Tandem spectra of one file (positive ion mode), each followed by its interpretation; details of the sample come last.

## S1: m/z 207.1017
67.0546|68 (C5H7+)
79.0544|79 (C6H7+)
91.0542|283 (C7H7+)
93.0698|89 (C7H9+)
105.0699|301 (C8H9+)
107.0492|64 (C7H7O+)
107.0857|63 (C8H11+)
109.0286|85
117.0698|175 (C9H9+ (C3H6O3 lost))
119.0855|856 (C9H11+ (C3H4O3 lost))
125.0596|152
129.0700|73 (C10H9+ (C2H6O3 lost))
131.0854|56 (C10H11+ (C2H4O3 lost))
133.1012|472 (C10H13+ (C2H2O3 lost))
135.0804|70
143.0856|195 (C11H11+ (CH2O2 + H2O lost))
147.0804|202 (C10H11O+ (C2H4O2 lost))
161.0961|1000 (C11H13O+ (CH2O2 lost))
163.1118|191 (C11H15O+ (CO2 lost))
179.1066|230 (C11H15O2+ (CO lost))
189.0910|238 (C12H13O2+ (H2O lost))
207.1012|499 (precursor)
Annotation: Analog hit: 2-Methyl-3-methoxy-4-phenylbutyric acid | COC(Cc1ccccc1)C(C)C(=O)O | [M+H]+ | delta -2.0157 | -H2. That gives C12H14O3 ([M+H]+). Treat the relationship as a lead only. tR 163 s.

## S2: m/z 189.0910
67.0545|57 (C5H7+)
84.0809|22
86.0966|45
91.0541|146 (C7H7+ (C5H6O2 lost))
105.0698|134 (C8H9+ (C4H4O2 lost))
107.0488|26
117.0696|101 (C9H9+ (C3H4O2 lost))
119.0855|116 (C9H11+ (C3H2O2 lost))
128.0617|67
129.0699|42 (C10H9+ (C2H4O2 lost))
133.0648|85 (C9H9O+ (C3H4O lost))
133.1013|183 (C10H13+ (C2O2 lost))
134.0599|28
143.0854|296 (C11H11+ (CH2O2 lost))
145.1010|90 (C11H13+ (CO2 lost))
146.0598|62
147.0801|98 (C10H11O+ (C2H2O lost))
161.0960|1000 (C11H13O+ (CO lost))
162.0549|889
162.1001|24
171.0799|115 (C12H11O+ (H2O lost))
189.0907|706 (precursor)
Annotation: Composition C12H13O2+; not identified further. Confidence 1.00. tR 164 s.

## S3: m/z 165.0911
67.0547|27
79.0545|29
81.0701|22
91.0542|332 (C7H7+ (C3H6O2 lost))
93.0699|42 (C7H9+ (C3H4O2 lost))
95.0856|23
109.1011|21
117.0699|22
119.0855|1000 (C9H11+ (CH2O2 lost))
120.0808|96
120.0891|51
136.0758|23
137.0960|268 (C9H13O+ (CO lost))
142.9671|78
147.0804|76 (C10H11O+ (H2O lost))
165.0909|103 (precursor)
Annotation: Composition C10H13O2+; not identified further. Confidence 1.00. tR 164 s.

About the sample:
Organism: Mus musculus
Instrument: Q Exactive
Extract: methanol-water (1:1)
Material: stool
Method: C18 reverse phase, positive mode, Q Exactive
Strain: C57BL/6N
Sleep: sleep deprivation
Time: pre sleep deprivation
Treatment: MV
Latitude and longitude as deposited: 42.06 N, 87.67 W
Project: ONR Primary - Stool
